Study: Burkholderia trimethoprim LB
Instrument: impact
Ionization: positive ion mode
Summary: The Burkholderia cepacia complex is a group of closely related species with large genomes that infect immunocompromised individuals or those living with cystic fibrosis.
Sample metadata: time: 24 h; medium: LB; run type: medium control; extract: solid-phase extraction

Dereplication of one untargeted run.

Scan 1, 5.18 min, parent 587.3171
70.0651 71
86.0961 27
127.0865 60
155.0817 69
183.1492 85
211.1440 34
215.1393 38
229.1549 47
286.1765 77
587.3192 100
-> Ion C29H43N6O7+, likely [M+H]+ of C29H42N6O7; structure open. Class: Polypeptides.
Peaks: m/z 70.0651 C4H8N+; m/z 86.0961 C5H12N+; m/z 127.0865 C6H11N2O+; m/z 155.0817 C7H11N2O2+; m/z 215.1393 C10H19N2O3+; m/z 587.3192 precursor

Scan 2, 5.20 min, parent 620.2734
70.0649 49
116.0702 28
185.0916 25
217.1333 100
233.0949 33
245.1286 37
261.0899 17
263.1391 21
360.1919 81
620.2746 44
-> Ion C29H42N5O8S+, likely [M+H]+ of C29H41N5O8S; structure open.
Structure candidates for C29H41N5O8S [M+H]+, most likely first: CSCCC(NC(=O)C(N)CCC(=O)O)C(=O)N1CCCC1C(=O)NC(Cc1ccccc1)C(=O)N1CCCC1C(=O)O (in silico): 22%; something else: 78%
Peaks: m/z 70.0649 C4H8N+; m/z 116.0702 C5H10NO2+; m/z 185.0916 C8H13N2O3+; m/z 217.1333 C13H17N2O+; m/z 245.1286 C14H17N2O2+; m/z 263.1391 C14H19N2O3+; m/z 360.1919 C19H26N3O4+; m/z 620.2746 precursor

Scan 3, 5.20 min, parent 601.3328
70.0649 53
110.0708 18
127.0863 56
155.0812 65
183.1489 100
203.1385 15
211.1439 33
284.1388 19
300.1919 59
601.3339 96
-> Ion C30H45N6O7+, likely [M+H]+ of C30H44N6O7; structure open. Class: Polypeptides.
Structure candidates for C30H44N6O7 [M+H]+, most likely first: CC(C)CC(NC(=O)C1CCCN1C(=O)C(Cc1ccccc1)NC(=O)C1CCCN1C(=O)CN)C(=O)NC(C)C(=O)O (in silico): 8%; CCC(C)C(NC(=O)C1CCCN1C(=O)C(Cc1ccccc1)NC(=O)C1CCCN1C(=O)CN)C(=O)NC(C)C(=O)O (in silico): 4%; something else: 88%
Peaks: m/z 70.0649 C4H8N+; m/z 110.0708 C5H8N3+; m/z 127.0863 C6H11N2O+; m/z 155.0812 C7H11N2O2+; m/z 203.1385 C9H19N2O3+; m/z 284.1388 C16H18N3O2+; m/z 300.1919 C14H26N3O4+

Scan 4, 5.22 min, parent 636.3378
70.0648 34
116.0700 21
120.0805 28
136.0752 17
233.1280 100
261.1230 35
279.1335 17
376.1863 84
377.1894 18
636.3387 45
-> Ion C34H46N5O7+, likely [M+H]+ of C34H45N5O7; structure open.
Structure candidates for C34H45N5O7 [M+H]+, most likely first: CCC(C)C(NC(=O)C(N)Cc1ccccc1)C(=O)N1CCCC1C(=O)NC(Cc1ccc(O)cc1)C(=O)N1CCCC1C(=O)O (in silico): 7%; CC(C)CC(NC(=O)C(N)Cc1ccccc1)C(=O)N1CCCC1C(=O)NC(Cc1ccc(O)cc1)C(=O)N1CCCC1C(=O)O (in silico): 3%; something else: 90%
Peaks: m/z 70.0648 C4H8N+; m/z 116.0700 C5H10NO2+; m/z 136.0752 C8H10NO+; m/z 233.1280 C13H17N2O2+; m/z 261.1230 C14H17N2O3+; m/z 279.1335 C14H19N2O4+; m/z 376.1863 C19H26N3O5+; m/z 636.3387 precursor

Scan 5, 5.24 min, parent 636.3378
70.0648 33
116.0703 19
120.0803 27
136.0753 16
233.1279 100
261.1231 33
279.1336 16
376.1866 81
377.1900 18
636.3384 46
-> Ion C34H46N5O7+, likely [M+H]+ of C34H45N5O7; structure open.
Structure candidates for C34H45N5O7 [M+H]+, most likely first: CCC(C)C(NC(=O)C(N)Cc1ccccc1)C(=O)N1CCCC1C(=O)NC(Cc1ccc(O)cc1)C(=O)N1CCCC1C(=O)O (in silico): 7%; CC(C)CC(NC(=O)C(N)Cc1ccccc1)C(=O)N1CCCC1C(=O)NC(Cc1ccc(O)cc1)C(=O)N1CCCC1C(=O)O (in silico): 3%; something else: 90%
Peaks: m/z 70.0648 C4H8N+; m/z 116.0703 C5H10NO2+; m/z 136.0753 C8H10NO+; m/z 233.1279 C13H17N2O2+; m/z 261.1231 C14H17N2O3+; m/z 279.1336 C14H19N2O4+; m/z 376.1866 C19H26N3O5+; m/z 636.3384 precursor
